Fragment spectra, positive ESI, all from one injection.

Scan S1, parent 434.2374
111.0802 81 C7H11O+
113.0594 999 C6H9O2+
127.0750 46 C7H11O2+
153.0906 75 C9H13O2+
157.0857 47 C8H13O3+
181.0855 121 C10H13O3+
209.1168 77 C12H17O3+
225.1118 139 C12H17O4+
243.1218 53 C12H19O5+
249.1482 44
Annotation?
Likely formula C20H32O9 ([M+NH4]+, ion C20H36NO9+). Confidence 0.96. RT = 3.5 min

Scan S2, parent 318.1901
87.0439 93 C4H7O2+
99.0802 193 C6H11O+
113.0594 69 C6H9O2+
123.0801 89 C8H11O+
127.0750 999 C7H11O2+
133.0857 49 C6H13O3+
151.0751 236 C9H11O2+
195.1009 97
213.1116 813 C11H17O4+
301.1634 222 C15H25O6+ loss of NH3
Which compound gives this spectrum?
Likely formula C15H24O6 ([M+NH4]+, ion C15H28NO6+). Confidence 0.80. RT = 3.5 min

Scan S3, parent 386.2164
125.0595 248 C7H9O2+
181.0492 168 C9H9O4+
185.0805 466 C9H13O4+
213.0754 175 C10H13O5+
255.1374 298 C17H19O2+
287.1634 440 C18H23O3+ loss of CH9NO4
305.1737 260 C18H25O4+ loss of CH7NO3
323.1846 999 C18H27O5+ loss of CH5NO2
333.1686 236 C19H25O5+ loss of 2 H2O + NH3
351.1798 887 C19H27O6+ loss of H2O + NH3
Identity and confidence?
Likely formula C19H28O7 ([M+NH4]+, ion C19H32NO7+). Confidence 0.97. RT = 3.6 min

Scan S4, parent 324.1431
143.0726 61
164.0702 130 C9H10NO2+
188.0701 82 C11H10NO2+
192.1015 296 C11H14NO2+
216.0658 238
216.1013 251 C13H14NO2+
234.1117 53 C13H16NO3+ loss of C3H6O3
244.0963 820 C14H14NO3+ loss of C2H8O3
262.1069 139 C14H16NO4+ loss of C2H6O2
306.1326 999 C16H20NO5+ loss of H2O
What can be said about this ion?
Likely formula C16H21NO6 ([M+H]+, ion C16H22NO6+). Class: Benzene and substituted derivatives. Confidence 0.97. RT = 3.6 min

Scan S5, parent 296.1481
81.0699 68 C6H9+
95.0853 122 C7H11+
99.0438 89 C5H7O2+
103.0388 64 C4H7O3+
109.1010 90 C8H13+
131.0700 999 C6H11O3+
150.0546 46 C8H8NO2+
178.0859 356 C10H12NO2+
278.2469 32
296.1483 291 precursor
Identity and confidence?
Tentative composition C15H22NO5+. Confidence 0.64. RT = 3.6 min

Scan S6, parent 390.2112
81.0698 40 C6H9+
109.0646 55 C7H9O+
113.0594 999 C6H9O2+
127.0750 50 C7H11O2+
153.0906 176 C9H13O2+
155.0699 78 C8H11O3+
199.0959 467 C10H15O4+
219.1223 20
373.1847 42 C18H29O8+ loss of NH3
What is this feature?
Likely formula C18H28O8 ([M+NH4]+, ion C18H32NO8+). Class: Carboxylic acids and derivatives. Confidence 0.98. RT = 3.6 min.
Structure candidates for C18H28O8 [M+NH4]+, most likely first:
- C=C(C)C(=O)OCCOCCOCCOC(=O)C1CCCCC1C(=O)O (in silico) 0.08
- C=C(C)C(=O)OCCOCCOCCOC(=O)C1CCC(C(=O)O)CC1 (in silico) 0.08
- not listed 0.84

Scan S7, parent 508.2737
89.0595 83 C4H9O2+
113.0594 999 C6H9O2+
133.0855 78 C6H13O3+
167.0699 96 C9H11O3+
185.0803 114 C9H13O4+
273.1323 217 C13H21O6+
317.1585 41 C15H25O7+
385.1847 33
Annotation?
Likely formula C23H38O11 ([M+NH4]+, ion C23H42NO11+). Confidence 0.85. RT = 3.7 min

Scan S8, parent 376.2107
113.0594 32
135.0800 337 C9H11O+
173.0957 253 C12H13O+
191.1061 999 C12H15O2+ (piece *C(C)(C)c1ccc(OCC2CO2)cc1)
209.1167 639 C12H17O3+ (piece *C(C)(C)c1ccc(OCC(O)CO)cc1)
341.1736 35
376.2107 30 precursor
Which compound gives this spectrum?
C21H26O5, seen as [M+NH4]+. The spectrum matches Bisphenol A (2,3-dihydroxypropyl) glycidyl ether, CC(C)(c1ccc(OCC(O)CO)cc1)c1ccc(OCC2CO2)cc1 (MSI level 2). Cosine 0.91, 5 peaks. RT = 3.8 min

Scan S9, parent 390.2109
81.0698 25
109.0645 28
113.0594 999 C6H9O2+
127.0750 42 C7H11O2+
153.0906 39
181.0854 167 C10H13O3+
199.0959 299 C10H15O4+
Identity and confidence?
Likely formula C18H28O8 ([M+NH4]+, ion C18H32NO8+). Class: Carboxylic acids and derivatives. Confidence 0.99. RT = 3.8 min.
Structure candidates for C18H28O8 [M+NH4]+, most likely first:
- C=C(C)C(=O)OCCOCCOCCOC(=O)C1CCCCC1C(=O)O (in silico) 0.08
- C=C(C)C(=O)OCCOCCOCCOC(=O)C1CCC(C(=O)O)CC1 (in silico) 0.08
- not listed 0.84

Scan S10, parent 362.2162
87.0439 21
99.0802 213 C6H11O+
113.0594 999 C6H9O2+
127.0750 531 C7H11O2+
171.1012 790 C9H15O3+
219.1224 49 C10H19O5+
What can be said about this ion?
Ion formula C17H32NO7+; adduct and structure open. Confidence 1.00. RT = 3.9 min

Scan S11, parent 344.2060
89.0595 443 C4H9O2+
113.0594 586 C6H9O2+
121.1009 999 C9H13+
133.0856 968 C6H13O3+
151.0962 957 C6H15O4+
153.0543 419 C8H9O3+
193.1218 156 C12H17O2+
239.1273 733 C13H19O4+
299.1843 654 C16H27O5+ loss of CH3NO
327.1790 446 C17H27O6+ loss of NH3
Best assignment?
Likely formula C17H26O6 ([M+NH4]+, ion C17H30NO6+). Confidence 0.75. RT = 4.0 min

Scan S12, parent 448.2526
95.0852 168 C7H11+
109.0645 28
113.0593 999 C6H9O2+
123.0800 456 C8H11O+
151.0749 139 C9H11O2+
167.1062 57 C10H15O2+
169.0854 28
185.1166 113 C10H17O3+
195.1010 64 C11H15O3+
213.1115 237 C11H17O4+
Identity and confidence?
Likely formula C21H34O9 ([M+NH4]+, ion C21H38NO9+). Class: Carboxylic acids and derivatives. Confidence 0.98. RT = 4.1 min

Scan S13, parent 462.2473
87.0439 42 C4H7O2+
107.0488 28
135.0800 492 C9H11O+
143.0699 999 C7H11O3+
161.0957 23
173.0956 135 C12H13O+
191.1060 50 C12H15O2+
209.1167 751 C12H17O3+
277.1424 170 C16H21O4+
427.2102 25
Best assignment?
Likely formula C25H32O7 ([M+NH4]+, ion C25H36NO7+). Class: Benzene and substituted derivatives. Confidence 0.99. RT = 4.1 min.
Structure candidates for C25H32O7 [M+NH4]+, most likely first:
- C=C(C)C(=O)OCC(O)COc1ccc(C(C)(C)c2ccc(OCC(O)CO)cc2)cc1 (in silico) 0.23
- not listed 0.77

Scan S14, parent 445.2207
87.0440 62 C4H7O2+
107.0489 47 C7H7O+
113.0594 83 C6H9O2+
114.0628 30
135.0801 681 C9H11O+
143.0700 999 C7H11O3+
173.0957 156 C12H13O+
191.1061 44 C12H15O2+
209.1168 593 C12H17O3+
277.1425 47 C16H21O4+
Best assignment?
Likely formula C25H32O7 ([M+H]+, ion C25H33O7+). Confidence 0.98. RT = 4.1 min.
Structure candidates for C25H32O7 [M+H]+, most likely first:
- C=C(C)C(=O)OCC(O)COc1ccc(C(C)(C)c2ccc(OCC(O)CO)cc2)cc1 (in silico) 0.19
- CC=CC(=O)OCC(O)COc1ccc(C(C)(C)c2ccc(OCC(O)CO)cc2)cc1 (in silico) 0.03
- not listed 0.78

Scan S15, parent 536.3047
89.0596 161 C4H9O2+
101.0595 84 C5H9O2+
113.0594 999 C6H9O2+
123.0802 28
127.0751 64 C7H11O2+
133.0856 233 C6H13O3+
151.0750 134 C9H11O2+
195.1012 98 C11H15O3+
301.1632 51 C15H25O6+
Annotation?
Likely formula C25H42O11 ([M+NH4]+, ion C25H46NO11+). Confidence 0.76. RT = 4.2 min

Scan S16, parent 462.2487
87.0439 48 C4H7O2+
107.0488 33
113.0593 127 C6H9O2+
131.0487 58 C9H7O+
133.0643 31
135.0436 403 C8H7O2+
143.0698 999 C7H11O3+
145.0642 39
173.0956 792 C12H13O+
277.1423 216 C16H21O4+
Best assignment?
Likely formula C25H32O7 ([M+NH4]+, ion C25H36NO7+). Class: Benzene and substituted derivatives. Confidence 0.99. RT = 4.3 min.
Structure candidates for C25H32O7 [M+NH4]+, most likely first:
- C=C(C)C(=O)OCC(O)COc1ccc(C(C)(C)c2ccc(OCC(O)CO)cc2)cc1 (in silico) 0.22
- not listed 0.78

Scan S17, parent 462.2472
87.0438 37
107.0488 34
131.0487 63 C9H7O+
133.0643 37
135.0436 498 C8H7O2+
143.0698 892 C7H11O3+
145.0642 40 C10H9O+
173.0955 999 C12H13O+
259.1319 29
277.1423 280 C16H21O4+
Annotation?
Likely formula C25H32O7 ([M+NH4]+, ion C25H36NO7+). Class: Benzene and substituted derivatives. Confidence 0.99. RT = 4.3 min.
Structure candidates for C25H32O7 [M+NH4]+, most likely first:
- C=C(C)C(=O)OCC(O)COc1ccc(C(C)(C)c2ccc(OCC(O)CO)cc2)cc1 (in silico) 0.22
- not listed 0.78

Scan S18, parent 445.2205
87.0439 70 C4H7O2+
107.0489 32
113.0595 28
131.0488 47 C9H7O+
135.0437 302 C8H7O2+
135.0800 49 C9H11O+
143.0700 999 C7H11O3+
145.0644 41 C10H9O+
173.0957 580 C12H13O+
277.1425 61 C16H21O4+
What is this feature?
Likely formula C25H32O7 ([M+H]+, ion C25H33O7+). Class: Benzene and substituted derivatives. Confidence 0.97. RT = 4.3 min.
Structure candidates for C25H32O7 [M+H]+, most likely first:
- C=C(C)C(=O)OCC(O)COc1ccc(C(C)(C)c2ccc(OCC(O)CO)cc2)cc1 (in silico) 0.22
- not listed 0.78

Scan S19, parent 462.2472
91.0540 56 C7H7+
119.0489 764 C8H7O+
131.0488 86 C9H7O+
149.0594 169 C9H9O2+
161.0957 999 C11H13O+
173.0956 64 C12H13O+
191.1061 230 C12H15O2+
209.1167 296 C12H17O3+
Which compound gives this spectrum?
Likely formula C25H32O7 ([M+NH4]+, ion C25H36NO7+). Confidence 0.95. RT = 4.4 min

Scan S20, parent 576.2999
89.0595 57 C4H9O2+
113.0594 999 C6H9O2+
133.0856 64 C6H13O3+
135.0800 100 C9H11O+
163.0750 117 C10H11O2+
225.1117 416 C12H17O4+
253.1063 481 C13H17O5+
313.1634 92 C16H25O6+
341.1587 156 C17H25O7+
385.1846 54 C19H29O8+
Best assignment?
Likely formula C27H42O12 ([M+NH4]+, ion C27H46NO12+). Class: Carboxylic acids and derivatives. Confidence 0.89. RT = 4.4 min

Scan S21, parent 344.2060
79.0542 38
81.0698 134 C6H9+
109.0646 277 C7H9O+
113.0594 372 C6H9O2+
153.0906 999 C9H13O2+
Identity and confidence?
Ion formula C17H30NO6+; adduct and structure open. Confidence 0.99. RT = 4.8 min

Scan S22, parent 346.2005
83.0854 20
113.0594 999 C6H9O2+
138.0545 28
155.1063 135 C9H15O2+
166.0859 78 C9H12NO2+
178.0858 157 C10H12NO2+
300.1582 27
346.2005 115 precursor
What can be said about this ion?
Ion formula C20H28NO4+; adduct and structure open. Class: Benzene and substituted derivatives. Confidence 1.00. RT = 4.8 min

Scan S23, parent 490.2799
101.0595 709 C5H9O2+
121.1009 508 C9H13+
152.0703 349 C8H10NO2+
180.1014 999 C10H14NO2+
193.1582 335 C13H21O+
221.1532 374 C14H21O2+
225.1117 430 C12H17O4+
235.0959 324 C13H15O4+
236.0993 372
490.2786 610 precursor
What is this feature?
Ion formula C27H40NO7+; adduct and structure open. Confidence 0.95. RT = 4.8 min

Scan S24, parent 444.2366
87.0439 75 C4H7O2+
113.0594 27
135.0800 58 C9H11O+
143.0699 999 C7H11O3+
161.0957 35
173.0956 301 C12H13O+
191.1061 617 C12H15O2+
277.1424 62 C16H21O4+
What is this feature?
Ion formula C25H34NO6+; adduct and structure open. Confidence 1.00. RT = 4.8 min

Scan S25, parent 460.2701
99.0802 380 C6H11O+
113.0594 374 C6H9O2+
127.0750 999 C7H11O2+
135.0801 242 C9H11O+
153.0907 56 C9H13O2+
171.1012 129 C9H15O3+
179.1062 806 C11H15O2+
399.2004 46
Best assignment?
Likely formula C26H34O6 ([M+NH4]+, ion C26H38NO6+). Class: Benzene and substituted derivatives. Confidence 0.97. RT = 4.8 min.
Structure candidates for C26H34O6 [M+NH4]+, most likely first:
- CC(=O)CCCCC(=O)OCCOc1ccc(C(C)(C)c2ccc(OCCO)cc2)cc1 (in silico) 0.15
- not listed 0.85

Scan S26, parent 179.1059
95.0489 25
107.0488 206 C7H7O+ loss of C4H8O
135.0800 999 C9H11O+ loss of C2H4O
179.1061 269 precursor
What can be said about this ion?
Ion formula C11H15O2+; adduct and structure open. May be an in-source fragment. Confidence 0.99. RT = 4.9 min

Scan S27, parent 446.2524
107.0489 30
113.0594 734 C6H9O2+
135.0800 369 C9H11O+
179.1062 999 C11H15O2+
223.1324 83 C13H19O3+
291.1581 54 C17H23O4+
Which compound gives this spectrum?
Ion formula C25H36NO6+; adduct and structure open. Class: Benzene and substituted derivatives. Confidence 1.00. RT = 4.9 min

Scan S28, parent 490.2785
88.0392 23
107.0488 37
113.0594 840 C6H9O2+
135.0801 591 C9H11O+
161.0958 44 C11H13O+
223.1325 999 C13H19O3+
291.1581 288 C17H23O4+
What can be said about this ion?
Likely formula C27H36O7 ([M+NH4]+, ion C27H40NO7+). Class: Benzene and substituted derivatives. Confidence 0.96. RT = 5.0 min

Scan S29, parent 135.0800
95.0489 112 C6H7O+ loss of C3H4
107.0489 881 C7H7O+ loss of C2H4
135.0800 999 precursor
What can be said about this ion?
Ion formula C9H11O+; adduct and structure open. Class: Phenol ethers. Confidence 1.00. RT = 5.0 min

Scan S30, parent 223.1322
89.0596 21
107.0489 149 C7H7O+
135.0801 999 C9H11O+ loss of C4H8O2
161.0958 22
223.1326 141 precursor
Identity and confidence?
Ion formula C13H19O3+; adduct and structure open. Confidence 1.00. RT = 5.0 min

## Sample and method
Organism or sample type: Homo sapiens
Acquired on: Q Exactive
Study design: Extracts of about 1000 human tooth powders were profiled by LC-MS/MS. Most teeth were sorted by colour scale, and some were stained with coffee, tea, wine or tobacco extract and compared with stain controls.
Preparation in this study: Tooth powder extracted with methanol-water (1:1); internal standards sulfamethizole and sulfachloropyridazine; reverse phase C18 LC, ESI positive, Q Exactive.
Sample: material: tooth powder; clinical group: no disease reported; method: C18 reverse phase, ESI positive, Q Exactive; extract: methanol-water (1:1)
Data set: phase2 1000 teeth
Keywords: Teeth, Stains
